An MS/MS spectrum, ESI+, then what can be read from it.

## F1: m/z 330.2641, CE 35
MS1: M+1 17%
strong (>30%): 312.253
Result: Ion formula C18H36NO4+; adduct and structure open. Elutes at 33.6 min.

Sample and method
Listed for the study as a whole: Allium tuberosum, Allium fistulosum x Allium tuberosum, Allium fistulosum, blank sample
Mass spectrometer: LTQ-FT (Thermo Fisher Scientific)
Sample: cultivar: Nakamidori; organism: Allium fistulosum x Allium tuberosum; tissue: leaf
Title: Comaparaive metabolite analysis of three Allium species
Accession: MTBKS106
